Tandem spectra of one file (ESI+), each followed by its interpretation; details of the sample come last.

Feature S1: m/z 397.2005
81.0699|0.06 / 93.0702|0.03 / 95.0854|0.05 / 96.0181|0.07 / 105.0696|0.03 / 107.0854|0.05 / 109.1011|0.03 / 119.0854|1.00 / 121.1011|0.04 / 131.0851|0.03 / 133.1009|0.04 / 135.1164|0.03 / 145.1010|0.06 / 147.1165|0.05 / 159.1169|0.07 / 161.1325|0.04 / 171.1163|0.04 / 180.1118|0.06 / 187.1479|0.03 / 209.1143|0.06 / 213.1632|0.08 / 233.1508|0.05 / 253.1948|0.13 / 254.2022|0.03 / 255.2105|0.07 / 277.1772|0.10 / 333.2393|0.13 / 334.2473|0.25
The ion is C24H29O5+. Confidence 0.94. tR 336 s.
Annotated peaks: m/z 253.1948 C19H25+; m/z 213.1632 C16H21+; m/z 171.1163 C13H15+; m/z 159.1169 C12H15+; m/z 147.1165 C11H15+; m/z 145.1010 C11H13+; m/z 119.0854 C9H11+; m/z 107.0854 C8H11+; m/z 95.0854 C7H11+; m/z 81.0699 C6H9+

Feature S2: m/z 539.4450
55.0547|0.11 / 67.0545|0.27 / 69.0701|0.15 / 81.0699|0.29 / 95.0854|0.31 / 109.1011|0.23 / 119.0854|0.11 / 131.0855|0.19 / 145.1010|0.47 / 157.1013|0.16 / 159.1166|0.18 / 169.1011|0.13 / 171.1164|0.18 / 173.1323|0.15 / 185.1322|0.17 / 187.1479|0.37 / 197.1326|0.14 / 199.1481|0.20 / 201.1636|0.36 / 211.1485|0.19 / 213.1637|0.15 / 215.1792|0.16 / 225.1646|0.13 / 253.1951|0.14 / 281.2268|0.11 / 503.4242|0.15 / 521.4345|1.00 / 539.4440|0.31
Tentative composition C36H59O3+. Confidence 0.78. tR 383 s.
Annotated peaks: m/z 539.4440 precursor; m/z 521.4345 C36H57O2+ loss of H2O; m/z 503.4242 C36H55O+ loss of 2 H2O; m/z 281.2268 C21H29+; m/z 253.1951 C19H25+; m/z 225.1646 C17H21+; m/z 215.1792 C16H23+; m/z 213.1637 C16H21+; m/z 211.1485 C16H19+; m/z 201.1636 C15H21+; m/z 199.1481 C15H19+; m/z 197.1326 C15H17+; m/z 187.1479 C14H19+; m/z 185.1322 C14H17+; m/z 173.1323 C13H17+; m/z 171.1164 C13H15+; m/z 169.1011 C13H13+; m/z 159.1166 C12H15+; m/z 157.1013 C12H13+; m/z 145.1010 C11H13+; m/z 131.0855 C10H11+; m/z 119.0854 C9H11+; m/z 109.1011 C8H13+; m/z 95.0854 C7H11+; m/z 81.0699 C6H9+; m/z 69.0701 C5H9+; m/z 67.0545 C5H7+; m/z 55.0547 C4H7+

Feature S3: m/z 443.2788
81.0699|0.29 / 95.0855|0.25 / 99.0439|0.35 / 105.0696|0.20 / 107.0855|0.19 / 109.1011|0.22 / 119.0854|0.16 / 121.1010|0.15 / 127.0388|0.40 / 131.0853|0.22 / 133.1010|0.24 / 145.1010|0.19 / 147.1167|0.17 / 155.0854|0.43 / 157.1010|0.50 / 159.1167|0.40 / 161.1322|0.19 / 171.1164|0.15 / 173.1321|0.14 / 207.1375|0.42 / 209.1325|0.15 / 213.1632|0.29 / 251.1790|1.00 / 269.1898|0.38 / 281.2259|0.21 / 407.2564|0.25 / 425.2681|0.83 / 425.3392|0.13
Tentative composition C27H39O5+. Confidence 0.84. tR 336 s.
Annotated peaks: m/z 425.2681 C27H37O4+ loss of H2O; m/z 281.2259 C21H29+; m/z 269.1898 C19H25O+; m/z 251.1790 C19H23+; m/z 213.1632 C16H21+; m/z 209.1325 C16H17+; m/z 207.1375 C13H19O2+; m/z 173.1321 C13H17+; m/z 171.1164 C13H15+; m/z 161.1322 C12H17+; m/z 159.1167 C12H15+; m/z 157.1010 C12H13+; m/z 155.0854 C12H11+; m/z 147.1167 C11H15+; m/z 145.1010 C11H13+; m/z 133.1010 C10H13+; m/z 131.0853 C10H11+; m/z 127.0388 C6H7O3+; m/z 119.0854 C9H11+; m/z 109.1011 C8H13+; m/z 107.0855 C8H11+; m/z 105.0696 C8H9+; m/z 99.0439 C5H7O2+; m/z 95.0855 C7H11+; m/z 81.0699 C6H9+

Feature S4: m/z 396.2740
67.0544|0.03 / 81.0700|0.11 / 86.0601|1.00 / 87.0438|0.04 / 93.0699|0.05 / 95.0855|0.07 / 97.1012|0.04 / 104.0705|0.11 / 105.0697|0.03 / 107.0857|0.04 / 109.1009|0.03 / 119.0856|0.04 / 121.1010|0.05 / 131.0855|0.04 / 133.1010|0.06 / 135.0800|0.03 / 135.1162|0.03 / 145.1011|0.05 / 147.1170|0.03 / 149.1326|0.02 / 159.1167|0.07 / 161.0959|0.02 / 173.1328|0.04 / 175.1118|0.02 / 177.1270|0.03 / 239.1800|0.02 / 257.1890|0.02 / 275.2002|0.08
The ion is C22H38NO5+. Confidence 1.00. tR 326 s.
Annotated peaks: m/z 275.2002 C18H27O2+; m/z 173.1328 C13H17+; m/z 159.1167 C12H15+; m/z 145.1011 C11H13+; m/z 133.1010 C10H13+; m/z 119.0856 C9H11+; m/z 104.0705 C4H10NO2+; m/z 95.0855 C7H11+; m/z 93.0699 C7H9+; m/z 87.0438 C4H7O2+; m/z 86.0601 C4H8NO+; m/z 81.0700 C6H9+

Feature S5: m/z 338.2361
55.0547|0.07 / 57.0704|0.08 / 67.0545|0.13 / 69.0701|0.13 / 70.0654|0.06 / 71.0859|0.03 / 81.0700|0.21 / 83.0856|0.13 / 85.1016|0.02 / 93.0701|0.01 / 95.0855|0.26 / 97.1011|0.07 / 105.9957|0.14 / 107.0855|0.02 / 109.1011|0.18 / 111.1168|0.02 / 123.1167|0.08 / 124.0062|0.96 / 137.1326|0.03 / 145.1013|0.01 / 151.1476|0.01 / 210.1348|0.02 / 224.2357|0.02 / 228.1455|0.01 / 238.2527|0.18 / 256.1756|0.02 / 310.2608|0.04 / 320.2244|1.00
Ion C16H36NO4S+, likely [M+H]+ of C16H35NO4S; structure open. Confidence 0.97. tR 328 s.
Candidates for C16H35NO4S [M+H]+, with the chance of each: CCCCCCCCCCCCCC(O)C(N)CS(=O)(=O)O (in silico) (0.14); CCCCCCCCCCCCC(O)CC(N)CS(=O)(=O)O (in silico) (0.04); other (0.82)
Annotated peaks: m/z 320.2244 C16H34NO3S+ loss of H2O; m/z 238.2527 C16H32N+ loss of H4O4S; m/z 124.0062 C2H6NO3S+; m/z 123.1167 C9H15+; m/z 109.1011 C8H13+; m/z 105.9957 C2H4NO2S+; m/z 97.1011 C7H13+; m/z 95.0855 C7H11+; m/z 83.0856 C6H11+; m/z 81.0700 C6H9+; m/z 70.0654 C4H8N+; m/z 69.0701 C5H9+; m/z 67.0545 C5H7+; m/z 57.0704 C4H9+; m/z 55.0547 C4H7+

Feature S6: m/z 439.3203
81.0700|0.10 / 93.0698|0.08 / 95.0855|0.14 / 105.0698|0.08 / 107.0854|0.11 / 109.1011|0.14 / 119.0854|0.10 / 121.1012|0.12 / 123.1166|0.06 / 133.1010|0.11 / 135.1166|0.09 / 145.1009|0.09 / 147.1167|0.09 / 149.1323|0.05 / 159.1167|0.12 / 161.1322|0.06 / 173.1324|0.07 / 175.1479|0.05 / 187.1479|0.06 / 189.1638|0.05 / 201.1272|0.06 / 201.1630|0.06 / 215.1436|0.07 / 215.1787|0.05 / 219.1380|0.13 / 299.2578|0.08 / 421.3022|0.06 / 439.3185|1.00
Level 3: related to the [M+H-H2O]+ ion of 3-O-acetyl-11-hydroxy-beta-boswellic acid, CC(=O)OC1CCC2(C)C(CCC3(C)C2C(O)C=C2C4C(C)C(C)CCC4(C)CCC23C)C1(C)C(=O)O, with -C3H6O (-58.0419 Da). Ion formula C29H43O3+. The link is tentative. tR 356 s.
Annotated peaks: m/z 439.3185 precursor; m/z 219.1380 C14H19O2+; m/z 215.1436 C15H19O+; m/z 201.1630 C15H21+; m/z 189.1638 C14H21+; m/z 187.1479 C14H19+; m/z 175.1479 C13H19+; m/z 173.1324 C13H17+; m/z 161.1322 C12H17+; m/z 159.1167 C12H15+; m/z 149.1323 C11H17+; m/z 147.1167 C11H15+; m/z 145.1009 C11H13+; m/z 133.1010 C10H13+; m/z 123.1166 C9H15+; m/z 119.0854 C9H11+; m/z 109.1011 C8H13+; m/z 107.0854 C8H11+; m/z 105.0698 C8H9+; m/z 95.0855 C7H11+; m/z 93.0698 C7H9+; m/z 81.0700 C6H9+

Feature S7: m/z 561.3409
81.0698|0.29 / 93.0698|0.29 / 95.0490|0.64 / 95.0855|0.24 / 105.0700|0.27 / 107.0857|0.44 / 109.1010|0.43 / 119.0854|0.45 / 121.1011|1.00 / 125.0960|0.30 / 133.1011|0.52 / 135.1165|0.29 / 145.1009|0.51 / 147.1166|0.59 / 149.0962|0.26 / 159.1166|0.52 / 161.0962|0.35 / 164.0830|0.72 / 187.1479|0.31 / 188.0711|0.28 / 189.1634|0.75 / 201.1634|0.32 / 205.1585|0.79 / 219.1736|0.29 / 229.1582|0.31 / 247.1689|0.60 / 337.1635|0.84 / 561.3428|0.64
The ion is C32H49O8+. Confidence 1.00. tR 356 s.
Candidates, with the chance of each: Cochlioquinol iii, CCC(C)C(O)C(C)C1=C(CC(C)=O)C(=O)C2=C(OC3(C)CCC4OC(C(C)(C)O)CCC4(C)C3C2O)C1(O)OC as [M+H-H2O]+ (0.08); CC(=O)OC1CC2C3(C)CCC(OC(=O)CC(=O)O)C(C)(C)C3CCC2(C)C2(C)CCC(C3(C)CCC(=O)O3)C12 as [M+H]+ (0.03); other (0.89)
Annotated peaks: m/z 561.3428 precursor; m/z 337.1635 C18H25O6+; m/z 247.1689 C16H23O2+; m/z 229.1582 C16H21O+; m/z 219.1736 C15H23O+; m/z 205.1585 C14H21O+; m/z 201.1634 C15H21+; m/z 189.1634 C14H21+; m/z 187.1479 C14H19+; m/z 164.0830 C10H12O2+•; m/z 161.0962 C11H13O+; m/z 159.1166 C12H15+; m/z 149.0962 C10H13O+; m/z 147.1166 C11H15+; m/z 145.1009 C11H13+; m/z 133.1011 C10H13+; m/z 125.0960 C8H13O+; m/z 119.0854 C9H11+; m/z 109.1010 C8H13+; m/z 107.0857 C8H11+; m/z 105.0700 C8H9+; m/z 95.0855 C7H11+; m/z 95.0490 C6H7O+; m/z 93.0698 C7H9+; m/z 81.0698 C6H9+

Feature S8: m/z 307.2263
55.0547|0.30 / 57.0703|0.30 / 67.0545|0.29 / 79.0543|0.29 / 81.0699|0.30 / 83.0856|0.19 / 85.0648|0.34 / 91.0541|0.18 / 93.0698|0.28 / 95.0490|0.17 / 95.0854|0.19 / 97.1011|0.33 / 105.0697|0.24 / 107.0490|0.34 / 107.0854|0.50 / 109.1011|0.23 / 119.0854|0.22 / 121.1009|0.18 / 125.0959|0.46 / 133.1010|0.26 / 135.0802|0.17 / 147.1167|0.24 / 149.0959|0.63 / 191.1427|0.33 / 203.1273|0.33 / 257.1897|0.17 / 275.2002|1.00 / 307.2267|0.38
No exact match. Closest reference: FA 18:4;O ([M+H]+ 293.2111), shifted by +14.0157 (+CH2). Ion C19H31O3+, neutral C19H30O3. Suggests one more CH2 (methylated form or homolog). The link is tentative. tR 366 s.
Annotated peaks: m/z 307.2267 precursor; m/z 275.2002 C18H27O2+ loss of CH4O; m/z 257.1897 C18H25O+ loss of CH6O2; m/z 191.1427 C13H19O+; m/z 149.0959 C10H13O+; m/z 147.1167 C11H15+; m/z 135.0802 C9H11O+; m/z 133.1010 C10H13+; m/z 125.0959 C8H13O+; m/z 119.0854 C9H11+; m/z 109.1011 C8H13+; m/z 107.0854 C8H11+; m/z 107.0490 C7H7O+; m/z 105.0697 C8H9+; m/z 97.1011 C7H13+; m/z 95.0854 C7H11+; m/z 95.0490 C6H7O+; m/z 93.0698 C7H9+; m/z 91.0541 C7H7+; m/z 85.0648 C5H9O+; m/z 83.0856 C6H11+; m/z 81.0699 C6H9+; m/z 79.0543 C6H7+; m/z 67.0545 C5H7+; m/z 55.0547 C4H7+

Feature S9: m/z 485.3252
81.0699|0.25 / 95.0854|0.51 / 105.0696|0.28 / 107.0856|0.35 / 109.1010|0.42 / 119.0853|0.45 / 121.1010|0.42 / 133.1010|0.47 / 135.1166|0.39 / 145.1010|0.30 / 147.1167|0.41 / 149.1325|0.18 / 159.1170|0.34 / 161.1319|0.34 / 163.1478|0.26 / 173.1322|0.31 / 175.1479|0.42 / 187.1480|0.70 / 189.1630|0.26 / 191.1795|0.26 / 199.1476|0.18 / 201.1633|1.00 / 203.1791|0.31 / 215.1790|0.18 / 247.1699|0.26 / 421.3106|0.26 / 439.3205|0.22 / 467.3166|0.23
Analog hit: Asiatic Acid | CC1CCC2(C(=O)O)CCC3(C)C(=CCC4C5(C)CC(O)C(O)C(C)(CO)C5CCC43C)C2C1C | [M+H-H2O]+ | delta +13.9793 | +O -H2. That gives C30H45O5+. Likely change: CH2 oxidized to a carbonyl. The formula is firmer than the structure. tR 326 s.
Annotated peaks: m/z 467.3166 C30H43O4+ loss of H2O; m/z 439.3205 C29H43O3+ loss of CH2O2; m/z 421.3106 C29H41O2+ loss of CH2O2 + H2O; m/z 247.1699 C16H23O2+; m/z 215.1790 C16H23+; m/z 203.1791 C15H23+; m/z 201.1633 C15H21+; m/z 199.1476 C15H19+; m/z 191.1795 C14H23+; m/z 189.1630 C14H21+; m/z 187.1480 C14H19+; m/z 175.1479 C13H19+; m/z 173.1322 C13H17+; m/z 163.1478 C12H19+; m/z 161.1319 C12H17+; m/z 159.1170 C12H15+; m/z 149.1325 C11H17+; m/z 147.1167 C11H15+; m/z 145.1010 C11H13+; m/z 133.1010 C10H13+; m/z 119.0853 C9H11+; m/z 109.1010 C8H13+; m/z 107.0856 C8H11+; m/z 105.0696 C8H9+; m/z 95.0854 C7H11+; m/z 81.0699 C6H9+

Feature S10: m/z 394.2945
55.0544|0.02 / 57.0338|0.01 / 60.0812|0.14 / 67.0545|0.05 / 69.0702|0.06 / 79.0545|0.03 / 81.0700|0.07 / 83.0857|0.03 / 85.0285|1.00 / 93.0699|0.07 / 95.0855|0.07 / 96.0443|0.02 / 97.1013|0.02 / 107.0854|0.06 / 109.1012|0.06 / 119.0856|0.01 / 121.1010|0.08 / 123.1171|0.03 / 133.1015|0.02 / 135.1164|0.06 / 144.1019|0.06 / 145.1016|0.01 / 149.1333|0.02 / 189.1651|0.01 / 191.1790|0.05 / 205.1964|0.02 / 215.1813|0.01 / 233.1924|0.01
The ion is C23H40NO4+. Confidence 1.00. tR 350 s.
Annotated peaks: m/z 191.1790 C14H23+; m/z 144.1019 C7H14NO2+; m/z 109.1012 C8H13+; m/z 107.0854 C8H11+; m/z 95.0855 C7H11+; m/z 93.0699 C7H9+; m/z 85.0285 C4H5O2+; m/z 81.0700 C6H9+; m/z 69.0702 C5H9+; m/z 67.0545 C5H7+; m/z 60.0812 C3H10N+

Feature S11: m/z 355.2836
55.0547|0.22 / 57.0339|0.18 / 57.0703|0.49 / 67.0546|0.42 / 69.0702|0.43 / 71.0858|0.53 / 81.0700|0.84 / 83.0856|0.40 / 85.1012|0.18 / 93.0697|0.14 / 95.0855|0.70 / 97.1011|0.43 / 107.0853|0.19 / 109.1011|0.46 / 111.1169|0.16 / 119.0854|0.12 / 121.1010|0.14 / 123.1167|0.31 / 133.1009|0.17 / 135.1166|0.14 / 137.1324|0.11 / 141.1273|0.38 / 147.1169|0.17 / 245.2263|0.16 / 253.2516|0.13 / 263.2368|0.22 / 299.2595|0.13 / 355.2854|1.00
The ion is C21H39O4+. Confidence 1.00. tR 404 s.
Annotated peaks: m/z 355.2854 precursor; m/z 263.2368 C18H31O+ loss of C3H8O3; m/z 253.2516 C17H33O+; m/z 245.2263 C18H29+; m/z 147.1169 C11H15+; m/z 141.1273 C9H17O+; m/z 137.1324 C10H17+; m/z 133.1009 C10H13+; m/z 123.1167 C9H15+; m/z 119.0854 C9H11+; m/z 111.1169 C8H15+; m/z 109.1011 C8H13+; m/z 107.0853 C8H11+; m/z 97.1011 C7H13+; m/z 95.0855 C7H11+; m/z 93.0697 C7H9+; m/z 85.1012 C6H13+; m/z 83.0856 C6H11+; m/z 81.0700 C6H9+; m/z 71.0858 C5H11+; m/z 69.0702 C5H9+; m/z 67.0546 C5H7+; m/z 57.0703 C4H9+; m/z 57.0339 C3H5O+; m/z 55.0547 C4H7+

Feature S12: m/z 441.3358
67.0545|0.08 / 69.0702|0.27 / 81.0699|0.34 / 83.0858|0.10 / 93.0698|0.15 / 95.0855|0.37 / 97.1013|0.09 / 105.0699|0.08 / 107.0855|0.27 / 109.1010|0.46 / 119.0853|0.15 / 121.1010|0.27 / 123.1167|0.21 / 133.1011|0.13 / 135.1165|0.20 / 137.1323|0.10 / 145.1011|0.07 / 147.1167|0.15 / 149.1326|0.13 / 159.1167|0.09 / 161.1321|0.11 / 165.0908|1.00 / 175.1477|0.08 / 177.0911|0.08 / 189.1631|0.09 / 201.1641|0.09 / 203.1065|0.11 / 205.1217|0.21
Level 3: related to the [M+H-H2O]+ ion of 24-oxocholesterol (LMST01010133), CC(C)C(=O)CCC(C)C1CCC2C3CC=C4CC(O)CCC4(C)C3CCC12C, with +C2H2O2 (+58.0055 Da). That gives C29H45O3+. The link is tentative. tR 404 s.
Annotated peaks: m/z 205.1217 C13H17O2+; m/z 203.1065 C13H15O2+; m/z 201.1641 C15H21+; m/z 189.1631 C14H21+; m/z 177.0911 C11H13O2+; m/z 175.1477 C13H19+; m/z 165.0908 C10H13O2+; m/z 161.1321 C12H17+; m/z 159.1167 C12H15+; m/z 149.1326 C11H17+; m/z 147.1167 C11H15+; m/z 145.1011 C11H13+; m/z 137.1323 C10H17+; m/z 133.1011 C10H13+; m/z 123.1167 C9H15+; m/z 119.0853 C9H11+; m/z 109.1010 C8H13+; m/z 107.0855 C8H11+; m/z 105.0699 C8H9+; m/z 95.0855 C7H11+; m/z 93.0698 C7H9+; m/z 83.0858 C6H11+; m/z 81.0699 C6H9+; m/z 69.0702 C5H9+; m/z 67.0545 C5H7+

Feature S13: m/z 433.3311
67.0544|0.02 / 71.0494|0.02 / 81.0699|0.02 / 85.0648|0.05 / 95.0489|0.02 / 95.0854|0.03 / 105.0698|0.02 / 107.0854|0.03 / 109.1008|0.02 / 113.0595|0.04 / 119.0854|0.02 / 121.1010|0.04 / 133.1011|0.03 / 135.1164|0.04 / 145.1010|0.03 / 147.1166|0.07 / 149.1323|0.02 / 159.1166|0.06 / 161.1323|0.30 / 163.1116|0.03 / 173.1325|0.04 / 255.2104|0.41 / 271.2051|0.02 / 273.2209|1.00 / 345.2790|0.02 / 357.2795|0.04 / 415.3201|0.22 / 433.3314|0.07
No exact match. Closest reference: Tigogenin, CC1CCC2(OC1)OC1CC3C4CCC5CC(O)CCC5(C)C4CCC3(C)C1C2C ([M+H]+ 417.3363), shifted by +15.9949 (+O). Ion C27H45O4+, neutral C27H44O4. Most simply an extra oxygen (hydroxylated or oxidized form), position undetermined. The scaffold is a hypothesis. tR 385 s.
Annotated peaks: m/z 433.3314 precursor; m/z 273.2209 C19H29O+; m/z 271.2051 C19H27O+; m/z 255.2104 C19H27+; m/z 173.1325 C13H17+; m/z 163.1116 C11H15O+; m/z 161.1323 C12H17+; m/z 159.1166 C12H15+; m/z 149.1323 C11H17+; m/z 147.1166 C11H15+; m/z 145.1010 C11H13+; m/z 133.1011 C10H13+; m/z 119.0854 C9H11+; m/z 109.1008 C8H13+; m/z 107.0854 C8H11+; m/z 105.0698 C8H9+; m/z 95.0854 C7H11+; m/z 95.0489 C6H7O+; m/z 85.0648 C5H9O+; m/z 81.0699 C6H9+; m/z 71.0494 C4H7O+; m/z 67.0544 C5H7+

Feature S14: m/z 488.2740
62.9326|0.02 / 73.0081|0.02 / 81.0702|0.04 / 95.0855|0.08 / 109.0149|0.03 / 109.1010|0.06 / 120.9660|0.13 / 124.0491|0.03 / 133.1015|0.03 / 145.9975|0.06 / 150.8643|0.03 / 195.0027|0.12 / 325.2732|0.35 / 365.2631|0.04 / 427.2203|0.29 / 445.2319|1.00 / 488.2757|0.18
Ion C22H44NNaO7P+, likely [M+Na]+ of C22H44NO7P; structure open. Confidence 0.98. tR 374 s.
Annotated peaks: m/z 488.2757 precursor; m/z 445.2319 C20H39NaO7P+ loss of C2H5N; m/z 325.2732 C20H37O3+; m/z 195.0027 C3H9NaO6P+; m/z 145.9975 C2H6NNaO3P+; m/z 109.1010 C8H13+; m/z 95.0855 C7H11+; m/z 81.0702 C6H9+

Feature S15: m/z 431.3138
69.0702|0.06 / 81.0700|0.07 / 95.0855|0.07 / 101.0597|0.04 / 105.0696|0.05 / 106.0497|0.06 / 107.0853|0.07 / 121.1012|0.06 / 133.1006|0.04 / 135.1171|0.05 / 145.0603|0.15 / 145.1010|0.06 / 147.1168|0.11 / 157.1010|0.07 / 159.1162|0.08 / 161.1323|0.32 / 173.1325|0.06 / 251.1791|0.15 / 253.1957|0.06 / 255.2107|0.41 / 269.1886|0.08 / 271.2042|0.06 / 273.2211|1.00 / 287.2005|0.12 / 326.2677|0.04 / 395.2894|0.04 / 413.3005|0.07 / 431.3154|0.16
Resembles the [M+H]+ spectrum of Tigogenin (CC1CCC2(OC1)OC1CC3C4CCC5CC(O)CCC5(C)C4CCC3(C)C1C2C, m/z 417.3363); the precursor differs by +O -H2. Formula C27H42O4, [M+H]+. The formula is firmer than the structure. tR 386 s.
Annotated peaks: m/z 431.3154 precursor; m/z 287.2005 C19H27O2+; m/z 273.2211 C19H29O+; m/z 255.2107 C19H27+; m/z 173.1325 C13H17+; m/z 161.1323 C12H17+; m/z 159.1162 C12H15+; m/z 147.1168 C11H15+; m/z 145.1010 C11H13+; m/z 133.1006 C10H13+; m/z 107.0853 C8H11+; m/z 105.0696 C8H9+; m/z 95.0855 C7H11+; m/z 81.0700 C6H9+; m/z 69.0702 C5H9+

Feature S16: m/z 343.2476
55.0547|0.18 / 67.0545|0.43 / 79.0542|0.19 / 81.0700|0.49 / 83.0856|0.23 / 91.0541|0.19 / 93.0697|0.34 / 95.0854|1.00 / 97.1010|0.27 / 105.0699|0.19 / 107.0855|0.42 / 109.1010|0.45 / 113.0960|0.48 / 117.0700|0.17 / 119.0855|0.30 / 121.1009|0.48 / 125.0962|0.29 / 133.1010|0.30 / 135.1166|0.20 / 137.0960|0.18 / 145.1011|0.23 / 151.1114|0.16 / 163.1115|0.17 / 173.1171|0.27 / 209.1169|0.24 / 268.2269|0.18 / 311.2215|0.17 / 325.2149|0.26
The ion is C19H35O5+. Confidence 0.97. tR 371 s.
Annotated peaks: m/z 311.2215 C18H31O4+ loss of CH4O; m/z 173.1171 C9H17O3+; m/z 163.1115 C11H15O+; m/z 151.1114 C10H15O+; m/z 145.1011 C11H13+; m/z 137.0960 C9H13O+; m/z 133.1010 C10H13+; m/z 125.0962 C8H13O+; m/z 119.0855 C9H11+; m/z 117.0700 C9H9+; m/z 113.0960 C7H13O+; m/z 109.1010 C8H13+; m/z 107.0855 C8H11+; m/z 105.0699 C8H9+; m/z 97.1010 C7H13+; m/z 95.0854 C7H11+; m/z 93.0697 C7H9+; m/z 91.0541 C7H7+; m/z 83.0856 C6H11+; m/z 81.0700 C6H9+; m/z 79.0542 C6H7+; m/z 67.0545 C5H7+; m/z 55.0547 C4H7+

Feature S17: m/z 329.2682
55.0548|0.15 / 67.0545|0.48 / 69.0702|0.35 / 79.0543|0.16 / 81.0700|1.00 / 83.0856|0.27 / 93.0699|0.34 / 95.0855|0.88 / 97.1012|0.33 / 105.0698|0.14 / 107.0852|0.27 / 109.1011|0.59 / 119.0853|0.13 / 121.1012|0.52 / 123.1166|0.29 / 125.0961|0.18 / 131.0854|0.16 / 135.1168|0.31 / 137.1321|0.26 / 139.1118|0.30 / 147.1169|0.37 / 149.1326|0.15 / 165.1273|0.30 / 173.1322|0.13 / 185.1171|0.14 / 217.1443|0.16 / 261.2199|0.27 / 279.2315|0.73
Ion C19H37O4+, likely [M+H]+ of C19H36O4; structure open. Confidence 0.85. tR 394 s.
Annotated peaks: m/z 279.2315 C18H31O2+ loss of CH6O2; m/z 185.1171 C10H17O3+; m/z 173.1322 C13H17+; m/z 165.1273 C11H17O+; m/z 149.1326 C11H17+; m/z 147.1169 C11H15+; m/z 139.1118 C9H15O+; m/z 137.1321 C10H17+; m/z 131.0854 C10H11+; m/z 125.0961 C8H13O+; m/z 123.1166 C9H15+; m/z 119.0853 C9H11+; m/z 109.1011 C8H13+; m/z 107.0852 C8H11+; m/z 105.0698 C8H9+; m/z 97.1012 C7H13+; m/z 95.0855 C7H11+; m/z 93.0699 C7H9+; m/z 83.0856 C6H11+; m/z 81.0700 C6H9+; m/z 79.0543 C6H7+; m/z 69.0702 C5H9+; m/z 67.0545 C5H7+; m/z 55.0548 C4H7+

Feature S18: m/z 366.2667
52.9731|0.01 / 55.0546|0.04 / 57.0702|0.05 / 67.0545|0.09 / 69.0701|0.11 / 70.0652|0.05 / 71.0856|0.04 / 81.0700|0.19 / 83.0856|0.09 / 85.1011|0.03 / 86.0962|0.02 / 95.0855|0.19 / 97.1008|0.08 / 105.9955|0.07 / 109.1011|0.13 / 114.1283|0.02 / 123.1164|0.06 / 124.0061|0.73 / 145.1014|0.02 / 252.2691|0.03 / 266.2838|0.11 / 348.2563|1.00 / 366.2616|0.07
Ion C18H40NO4S+, likely [M+H]+ of C18H39NO4S; structure open. Likely class: Organic sulfonic acids and derivatives. Confidence 0.98. tR 368 s.
Candidates for C18H39NO4S [M+H]+, with the chance of each: 2-amino-3-hydroxy-octadecane-1-sulfonate, CCCCCCCCCCCCCCCC(O)C(N)CS(=O)(=O)O (0.49); other (0.51)
Annotated peaks: m/z 348.2563 C18H38NO3S+ loss of H2O; m/z 266.2838 C18H36N+ loss of H4O4S; m/z 124.0061 C2H6NO3S+; m/z 123.1164 C9H15+; m/z 109.1011 C8H13+; m/z 105.9955 C2H4NO2S+; m/z 97.1008 C7H13+; m/z 95.0855 C7H11+; m/z 83.0856 C6H11+; m/z 81.0700 C6H9+; m/z 71.0856 C5H11+; m/z 70.0652 C4H8N+; m/z 69.0701 C5H9+; m/z 67.0545 C5H7+; m/z 57.0702 C4H9+; m/z 55.0546 C4H7+

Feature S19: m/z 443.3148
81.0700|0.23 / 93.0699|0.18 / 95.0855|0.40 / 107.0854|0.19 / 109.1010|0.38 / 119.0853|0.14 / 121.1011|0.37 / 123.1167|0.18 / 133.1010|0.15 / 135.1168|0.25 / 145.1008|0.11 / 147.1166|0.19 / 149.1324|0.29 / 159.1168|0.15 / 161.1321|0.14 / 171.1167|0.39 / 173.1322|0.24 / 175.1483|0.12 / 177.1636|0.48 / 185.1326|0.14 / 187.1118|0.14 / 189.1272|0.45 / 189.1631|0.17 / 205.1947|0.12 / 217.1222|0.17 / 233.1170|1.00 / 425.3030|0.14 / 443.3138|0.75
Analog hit: Obeticholic acid | CCC1C(O)C2C3CCC(C(C)CCC(=O)O)C3(C)CCC2C2(C)CCC(O)CC12 | [M+H-2H2O]+ | delta +58.0055 | +C2H2O2. Ion formula C28H43O4+. The scaffold is a hypothesis. tR 330 s.
Annotated peaks: m/z 443.3138 precursor; m/z 233.1170 C14H17O3+; m/z 217.1222 C14H17O2+; m/z 189.1631 C14H21+; m/z 185.1326 C14H17+; m/z 177.1636 C13H21+; m/z 175.1483 C13H19+; m/z 173.1322 C13H17+; m/z 161.1321 C12H17+; m/z 159.1168 C12H15+; m/z 149.1324 C11H17+; m/z 147.1166 C11H15+; m/z 145.1008 C11H13+; m/z 133.1010 C10H13+; m/z 123.1167 C9H15+; m/z 119.0853 C9H11+; m/z 109.1010 C8H13+; m/z 107.0854 C8H11+; m/z 95.0855 C7H11+; m/z 93.0699 C7H9+; m/z 81.0700 C6H9+

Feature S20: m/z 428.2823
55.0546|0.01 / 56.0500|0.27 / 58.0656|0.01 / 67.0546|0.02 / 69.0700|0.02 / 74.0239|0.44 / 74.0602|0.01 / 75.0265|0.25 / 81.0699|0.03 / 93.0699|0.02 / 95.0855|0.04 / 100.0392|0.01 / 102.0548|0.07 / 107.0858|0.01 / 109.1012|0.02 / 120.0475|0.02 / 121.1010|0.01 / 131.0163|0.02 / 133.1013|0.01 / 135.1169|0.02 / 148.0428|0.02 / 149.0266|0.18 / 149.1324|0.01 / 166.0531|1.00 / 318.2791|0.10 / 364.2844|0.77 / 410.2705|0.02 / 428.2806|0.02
Ion C23H42NO4S+, likely [M+H]+ of C23H41NO4S; structure open. Confidence 0.98. tR 391 s.
Annotated peaks: m/z 428.2806 precursor; m/z 364.2844 C22H38NO3+ loss of CH4OS; m/z 318.2791 C21H36NO+; m/z 166.0531 C5H12NO3S+; m/z 149.0266 C5H9O3S+; m/z 102.0548 C4H8NO2+; m/z 95.0855 C7H11+; m/z 75.0265 C3H7S+; m/z 74.0239 C2H4NO2+; m/z 56.0500 C3H6N+

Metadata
Source given for the study: environmental samples
Instrument: Q Exactive
This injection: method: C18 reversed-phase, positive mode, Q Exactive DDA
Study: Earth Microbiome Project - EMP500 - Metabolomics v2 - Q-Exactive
